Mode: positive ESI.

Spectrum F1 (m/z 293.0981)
56.0504 114 C3H6N+
60.0453 93 C2H6NO+
74.0608 168 C3H8NO+
86.0607 251 C4H8NO+
88.0399 129 C3H6NO2+
102.0553 86 C4H8NO2+
114.0554 197 C5H8NO2+
132.0657 876 C5H10NO3+
160.0606 999 C6H10NO4+ (*CCN(CC(=O)O)CC(=O)O)
293.0978 407 C10H17N2O8+ (precursor)
-> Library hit: EDTA; C10H16N2O8; [M+H]+; O=C(O)CN(CCN(CC(=O)O)CC(=O)O)CC(=O)O. Isomers are not excluded. (Organic acids and derivatives > Carboxylic acids and derivatives). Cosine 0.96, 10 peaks. Elutes at 100 s.

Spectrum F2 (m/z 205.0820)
56.0504 279 C3H6N+
72.0450 32
72.0814 33
85.0291 106 C4H5O2+
86.0324 45
102.0557 141 C4H8NO2+
130.0501 999 C5H8NO3+ (C2H5NO2 lost)
177.0718 31
177.0872 43 C6H13N2O4+ (CO lost)
205.0831 80 C7H13N2O5+ (precursor)
-> Likely formula C7H12N2O5 ([M+H]+, ion C7H13N2O5+). Class: Carboxylic acids and derivatives. Confidence 0.90. Elutes at 69 s.
Candidates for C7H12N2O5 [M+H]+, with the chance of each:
  O=CN(CCNCC(=O)O)CC(=O)O (in silico), p=16%
  glycyl-glutamate, NCC(=O)NC(CCC(=O)O)C(=O)O, p=9%
  not listed, p=75%

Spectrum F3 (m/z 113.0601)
57.0344 533 C3H5O+ (C3H4O lost)
67.0186 137 C4H3O+ (C2H6O lost)
67.0518 140
67.0550 999 C5H7+ (CH2O2 lost)
69.0342 196 C4H5O+ (C2H4O lost)
71.0499 434 C4H7O+ (C2H2O lost)
85.0654 479 C5H9O+ (CO lost)
95.0497 366 C6H7O+ (H2O lost)
96.0449 140
113.0600 592 C6H9O2+ (precursor)
-> The ion is best explained as C6H9O2+. Elutes at 98 s.

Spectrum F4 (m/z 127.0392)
53.0393 242 C4H5+ (C2H2O3 lost)
55.0185 158 C3H3O+ (C3H4O2 lost)
57.0344 136 C3H5O+ (C3H2O2 lost)
67.0549 136
71.0498 180 C4H7O+ (C2O2 lost)
81.0341 446 C5H5O+ (CH2O2 lost)
81.0705 464
85.0292 108 C4H5O2+ (C2H2O lost)
109.0287 771 C6H5O2+ (H2O lost)
127.0390 999 C6H7O3+ (precursor)
-> Composition C6H7O3+; not identified further. Confidence 1.00. Elutes at 84 s.

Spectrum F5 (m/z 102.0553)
56.0504 998 C3H6N+ (CH2O2 lost)
56.9658 174
57.0344 221 C3H5O+ (CH3NO lost)
57.0708 124
58.0660 198 C3H8N+ (CO2 lost)
60.0454 178 C2H6NO+ (C2H2O lost)
74.0608 541 C3H8NO+ (CO lost)
84.0452 118 C4H6NO+ (H2O lost)
85.0291 999 C4H5O2+ (NH3 lost)
102.0555 274 C4H8NO2+ (precursor)
-> Composition C4H8NO2+; not identified further. Possibly formed in the source. Confidence 0.99. Elutes at 68 s.

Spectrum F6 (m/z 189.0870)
55.0550 20
56.0504 591 C3H6N+
58.0660 182 C3H8N+
70.0659 59 C4H8N+
74.0607 38
102.0555 999 C4H8NO2+ (C3H5NO2 lost)
114.0555 32
130.0739 27
143.0812 39
189.0872 208 C7H13N2O4+ (precursor)
-> Composition C7H13N2O4+; not identified further. Class: Carboxylic acids and derivatives. Confidence 1.00. Elutes at 88 s.

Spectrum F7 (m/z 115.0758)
55.0188 71 C3H3O+ (C3H8O lost)
55.0552 106 C4H7+ (C2H4O2 lost)
59.0500 76 C3H7O+ (C3H4O lost)
69.0343 102 C4H5O+ (C2H6O lost)
69.0707 999 C5H9+ (CH2O2 lost)
73.0657 127 C4H9O+ (C2H2O lost)
87.0448 115 C4H7O2+ (C2H4 lost)
97.0293 69
97.0654 181 C6H9O+ (H2O lost)
115.0759 119 C6H11O2+ (precursor)
-> Likely formula C6H10O2 ([M+H]+, ion C6H11O2+). Class: Lactones. Confidence 0.98. Elutes at 102 s.

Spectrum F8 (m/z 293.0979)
56.0504 143 C3H6N+
60.0453 116 C2H6NO+
74.0608 217 C3H8NO+
86.0607 249 C4H8NO+
88.0400 165 C3H6NO2+
102.0553 74 C4H8NO2+
114.0554 183 C5H8NO2+
132.0658 809 C5H10NO3+
160.0606 999 C6H10NO4+ (*CCN(CC(=O)O)CC(=O)O)
293.0980 407 C10H17N2O8+ (precursor)
-> [M+H]+, C10H16N2O8, O=C(O)CN(CCN(CC(=O)O)CC(=O)O)CC(=O)O, EDTA [level 2] No standard was run, so an isomer is possible. Class: Organic acids and derivatives / Carboxylic acids and derivatives. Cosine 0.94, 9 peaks. Elutes at 66 s.

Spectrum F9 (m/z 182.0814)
72.9378 72
91.0548 222 C7H7+ (C2H5NO3 lost)
95.0496 74 C6H7O+ (C3H5NO2 lost)
113.9640 173
119.0493 336 C8H7O+ (CH5NO2 lost)
123.0443 420 C7H7O2+ (C2H5NO lost)
136.0757 999 C8H10NO+ (CH2O2 lost)
147.0441 180 C9H7O2+ (H2O + NH3 lost)
165.0546 519 C9H9O3+ (NH3 lost)
182.0811 56 C9H12NO3+ (precursor)
-> [M+H]+, C9H11NO3, NC(Cc1ccc(O)cc1)C(=O)O, Tyrosine [level 2]. (Organic acids and derivatives > Carboxylic acids and derivatives). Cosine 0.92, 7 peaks. Elutes at 89 s.

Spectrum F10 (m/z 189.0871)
56.0504 599 C3H6N+
58.0660 175 C3H8N+
68.0026 25
70.0660 55 C4H8N+
74.0608 35
102.0555 999 C4H8NO2+ (C3H5NO2 lost)
114.0552 25
130.0739 36
143.0817 42 C6H11N2O2+ (CH2O2 lost)
189.0872 225 C7H13N2O4+ (precursor)
-> Composition C7H13N2O4+; not identified further. Class: Carboxylic acids and derivatives. Possibly formed in the source. Confidence 1.00. Elutes at 72 s.

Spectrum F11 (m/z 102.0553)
56.0504 811 C3H6N+ (CH2O2 lost)
56.9657 643
57.0344 186 C3H5O+ (CH3NO lost)
58.0660 223 C3H8N+ (CO2 lost)
60.0453 198 C2H6NO+ (C2H2O lost)
74.0609 485 C3H8NO+ (CO lost)
74.0972 129
84.0450 119 C4H6NO+ (H2O lost)
85.0292 999 C4H5O2+ (NH3 lost)
102.0556 281 C4H8NO2+ (precursor)
-> Composition C4H8NO2+; not identified further. Possibly formed in the source. Confidence 0.99. Elutes at 74 s.

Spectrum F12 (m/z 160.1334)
55.0551 284 C4H7+
60.0816 547 C3H10N+
72.9379 82
83.0499 91 C5H7O+ (C3H11NO lost)
86.0607 109 C4H8NO+ (C4H10O lost)
101.0603 440 C5H9O2+ (C3H9N lost)
113.9641 115
114.0553 68
132.0658 207
160.1334 999 C8H18NO2+ (precursor)
-> Composition C8H18NO2+; not identified further. Confidence 1.00. Elutes at 68 s.

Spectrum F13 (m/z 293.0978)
56.0503 111 C3H6N+
60.0452 99 C2H6NO+
74.0608 196 C3H8NO+
86.0607 233 C4H8NO+
88.0399 133 C3H6NO2+
102.0552 74 C4H8NO2+
114.0553 177 C5H8NO2+
132.0656 857 C5H10NO3+
160.0604 999 C6H10NO4+ (*CCN(CC(=O)O)CC(=O)O)
293.0977 362 C10H17N2O8+ (precursor)
-> Neutral formula C10H16N2O8 ([M+H]+); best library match EDTA, SMILES O=C(O)CN(CCN(CC(=O)O)CC(=O)O)CC(=O)O. Compound class: Organic acids and derivatives > Carboxylic acids and derivatives. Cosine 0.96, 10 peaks. Elutes at 111 s.

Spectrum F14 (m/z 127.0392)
53.0394 270 C4H5+ (C2H2O3 lost)
55.0186 179 C3H3O+ (C3H4O2 lost)
57.0343 174 C3H5O+ (C3H2O2 lost)
71.0498 263 C4H7O+ (C2O2 lost)
79.0549 137
81.0342 541 C5H5O+ (CH2O2 lost)
81.0705 625
85.0291 137 C4H5O2+ (C2H2O lost)
109.0288 975 C6H5O2+ (H2O lost)
127.0392 999 C6H7O3+ (precursor)
-> Composition C6H7O3+; not identified further. Confidence 1.00. Elutes at 90 s.

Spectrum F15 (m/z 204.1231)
56.0503 13
60.0452 20
60.0816 217 C3H10N+
85.0291 999 C4H5O2+
113.0713 12
130.0501 32
144.1025 20
145.0495 87 C6H9O4+ (C3H9N lost)
187.0712 22
204.1221 257 C9H18NO4+ (precursor)
-> Composition C9H18NO4+; not identified further. Class: Carboxylic acids and derivatives. Confidence 1.00. Elutes at 76 s.

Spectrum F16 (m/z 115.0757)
55.0185 70 C3H3O+ (C3H8O lost)
55.0550 95 C4H7+ (C2H4O2 lost)
59.0499 89 C3H7O+ (C3H4O lost)
69.0343 62 C4H5O+ (C2H6O lost)
69.0706 999 C5H9+ (CH2O2 lost)
70.0660 65
73.0655 168 C4H9O+ (C2H2O lost)
87.0444 87 C4H7O2+ (C2H4 lost)
97.0654 209 C6H9O+ (H2O lost)
115.0756 94 C6H11O2+ (precursor)
-> Likely formula C6H10O2 ([M+H]+, ion C6H11O2+). Class: Lactones. Confidence 0.97. Elutes at 89 s.

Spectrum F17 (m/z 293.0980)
56.0503 122 C3H6N+
60.0451 88 C2H6NO+
74.0608 162 C3H8NO+
86.0606 232 C4H8NO+
88.0398 121 C3H6NO2+
102.0553 74 C4H8NO2+
114.0552 148 C5H8NO2+
132.0656 714 C5H10NO3+
160.0604 999 C6H10NO4+ (*CCN(CC(=O)O)CC(=O)O)
293.0975 385 C10H17N2O8+ (precursor)
-> Level 2: EDTA | C10H16N2O8 | [M+H]+ | O=C(O)CN(CCN(CC(=O)O)CC(=O)O)CC(=O)O. Belongs to Organic acids and derivatives / Carboxylic acids and derivatives. Elutes at 89 s.

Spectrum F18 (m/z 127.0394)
53.0394 228 C4H5+ (C2H2O3 lost)
55.0187 188 C3H3O+ (C3H4O2 lost)
57.0344 127 C3H5O+ (C3H2O2 lost)
68.9401 106
71.0499 131 C4H7O+ (C2O2 lost)
81.0343 465 C5H5O+ (CH2O2 lost)
81.0706 598
85.0653 107
109.0289 967 C6H5O2+ (H2O lost)
127.0393 999 C6H7O3+ (precursor)
-> Composition C6H7O3+; not identified further. Confidence 1.00. Elutes at 103 s.

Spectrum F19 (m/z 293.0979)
56.0503 108 C3H6N+
60.0453 86 C2H6NO+
74.0608 173 C3H8NO+
86.0607 251 C4H8NO+
88.0399 142 C3H6NO2+
102.0558 79 C4H8NO2+
114.0554 153 C5H8NO2+
132.0658 854 C5H10NO3+
160.0606 999 C6H10NO4+ (*CCN(CC(=O)O)CC(=O)O)
293.0981 427 C10H17N2O8+ (precursor)
-> Putatively EDTA (C10H16N2O8, [M+H]+): O=C(O)CN(CCN(CC(=O)O)CC(=O)O)CC(=O)O. Belongs to Organic acids and derivatives / Carboxylic acids and derivatives. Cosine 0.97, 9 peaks. Elutes at 105 s.

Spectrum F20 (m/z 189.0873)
55.0551 75 C4H7+
56.0504 602 C3H6N+
58.0661 136 C3H8N+
70.0660 51 C4H8N+
74.0609 38
97.1019 34
102.0555 999 C4H8NO2+ (C3H5NO2 lost)
120.9654 42
125.0966 47
189.0871 184 C7H13N2O4+ (precursor)
-> Composition C7H13N2O4+; not identified further. Class: Carboxylic acids and derivatives. Possibly formed in the source. Confidence 1.00. Elutes at 106 s.

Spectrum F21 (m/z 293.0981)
56.0504 101 C3H6N+
60.0452 82 C2H6NO+
74.0608 177 C3H8NO+
86.0607 240 C4H8NO+
88.0400 152 C3H6NO2+
102.0554 69 C4H8NO2+
114.0555 148 C5H8NO2+
132.0658 847 C5H10NO3+
160.0606 999 C6H10NO4+ (*CCN(CC(=O)O)CC(=O)O)
293.0981 449 C10H17N2O8+ (precursor)
-> Putatively EDTA (C10H16N2O8, [M+H]+): O=C(O)CN(CCN(CC(=O)O)CC(=O)O)CC(=O)O Isomers are not excluded. Belongs to Organic acids and derivatives > Carboxylic acids and derivatives. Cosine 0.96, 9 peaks. Elutes at 73 s.

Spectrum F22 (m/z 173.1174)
55.0551 141 C4H7+
58.0659 158
67.0550 999 C5H7+
81.0705 325 C6H9+ (C3H8O3 lost)
93.0372 119
95.0861 142 C7H11+ (C2H6O3 lost)
109.0652 109 C7H9O+ (C2H8O2 lost)
109.1015 848 C8H13+ (CH2O2 + H2O lost)
137.0599 118
145.0966 182
-> Composition C9H17O3+; not identified further. Confidence 0.98. Elutes at 107 s.

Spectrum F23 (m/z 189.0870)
55.0552 41 C4H7+
56.0504 565 C3H6N+
58.0660 176 C3H8N+
70.0659 53 C4H8N+
74.0609 42 C3H8NO+
97.1017 35
102.0555 999 C4H8NO2+ (C3H5NO2 lost)
114.0553 29
130.0744 34
189.0875 197 C7H13N2O4+ (precursor)
-> Composition C7H13N2O4+; not identified further. Class: Carboxylic acids and derivatives. Possibly formed in the source. Confidence 1.00. Elutes at 99 s.

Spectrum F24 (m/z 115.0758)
55.0186 84 C3H3O+ (C3H8O lost)
55.0551 70 C4H7+ (C2H4O2 lost)
59.0499 135 C3H7O+ (C3H4O lost)
69.0342 138 C4H5O+ (C2H6O lost)
69.0706 999 C5H9+ (CH2O2 lost)
73.0655 189 C4H9O+ (C2H2O lost)
87.0446 155 C4H7O2+ (C2H4 lost)
97.0286 69
97.0655 200 C6H9O+ (H2O lost)
115.0759 93 C6H11O2+ (precursor)
-> Likely formula C6H10O2 ([M+H]+, ion C6H11O2+). Confidence 0.98. Elutes at 109 s.
Candidates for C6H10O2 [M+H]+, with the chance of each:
  5-Hexanolide, CC1CCCC(=O)O1, p=26%
  3-hexenoic acid, CCC=CCC(=O)O, p=9%
  2,2-dimethyl-3-butenoic acid, C=CC(C)(C)C(=O)O, p=5%
  4-Methyl-3-pentenoic acid, CC(C)=CCC(=O)O, p=4%
  not listed, p=56%

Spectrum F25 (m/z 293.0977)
56.0503 116 C3H6N+
60.0452 84 C2H6NO+
74.0607 190 C3H8NO+
86.0605 239 C4H8NO+
88.0399 100 C3H6NO2+
102.0553 64 C4H8NO2+
114.0552 174 C5H8NO2+
132.0656 764 C5H10NO3+
160.0605 999 C6H10NO4+ (*CCN(CC(=O)O)CC(=O)O)
293.0976 381 C10H17N2O8+ (precursor)
-> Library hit: EDTA; C10H16N2O8; [M+H]+; O=C(O)CN(CCN(CC(=O)O)CC(=O)O)CC(=O)O. Stereochemistry is not determined. Belongs to Organic acids and derivatives > Carboxylic acids and derivatives. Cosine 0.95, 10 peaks. Elutes at 84 s.

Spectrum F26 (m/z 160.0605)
55.0551 534 C4H7+
56.9431 361
60.0817 999 C3H10N+ (C3O4 lost)
72.9379 576
86.0607 559 C4H8NO+ (C2H2O3 lost)
101.0602 848 C5H9O2+ (CHNO2 lost)
113.9641 922
114.0555 332 C5H8NO2+ (CH2O2 lost)
131.9745 355
132.0658 870 C5H10NO3+ (CO lost)
-> Composition C6H10NO4+; not identified further. Class: Carboxylic acids and derivatives. Possibly formed in the source. Confidence 0.99. Elutes at 71 s.

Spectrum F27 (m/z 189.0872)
56.0503 594 C3H6N+
58.0659 163 C3H8N+
70.0659 61 C4H8N+
74.0608 39
102.0554 999 C4H8NO2+ (C3H5NO2 lost)
114.0554 24
130.0738 35
143.0812 40 C6H11N2O2+ (CH2O2 lost)
145.0972 23
189.0870 209 C7H13N2O4+ (precursor)
-> Composition C7H13N2O4+; not identified further. Class: Carboxylic acids and derivatives. Possibly formed in the source. Confidence 1.00. Elutes at 82 s.

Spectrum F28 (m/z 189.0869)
55.0550 26
56.0503 580 C3H6N+
58.0659 161 C3H8N+
70.0658 38
74.0605 29
102.0553 999 C4H8NO2+ (C3H5NO2 lost)
114.0551 30
130.0739 24
143.0816 26
189.0870 180 C7H13N2O4+ (precursor)
-> Composition C7H13N2O4+; not identified further. Class: Carboxylic acids and derivatives. Possibly formed in the source. Confidence 1.00. Elutes at 93 s.

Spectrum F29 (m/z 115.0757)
55.0187 60 C3H3O+ (C3H8O lost)
55.0550 91 C4H7+ (C2H4O2 lost)
59.0499 74 C3H7O+ (C3H4O lost)
69.0706 999 C5H9+ (CH2O2 lost)
70.0658 101
73.0653 139 C4H9O+ (C2H2O lost)
87.0444 82 C4H7O2+ (C2H4 lost)
87.0923 63
97.0652 167 C6H9O+ (H2O lost)
115.0756 123 C6H11O2+ (precursor)
-> C6H11O2+ fits the precursor and fragments; [M+H]+ of C6H10O2. Structure not assigned. Elutes at 83 s.

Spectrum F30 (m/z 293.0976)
56.0503 113 C3H6N+
60.0453 94 C2H6NO+
74.0607 153 C3H8NO+
86.0606 237 C4H8NO+
88.0397 134 C3H6NO2+
102.0554 53 C4H8NO2+
114.0552 129 C5H8NO2+
132.0656 767 C5H10NO3+
160.0604 999 C6H10NO4+ (*CCN(CC(=O)O)CC(=O)O)
293.0979 426 C10H17N2O8+ (precursor)
-> Level 2: EDTA | C10H16N2O8 | [M+H]+ | O=C(O)CN(CCN(CC(=O)O)CC(=O)O)CC(=O)O. Class: Carboxylic acids and derivatives. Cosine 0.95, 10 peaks. Elutes at 94 s.

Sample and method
Instrument: Q Exactive
Run type: pooled QC
Data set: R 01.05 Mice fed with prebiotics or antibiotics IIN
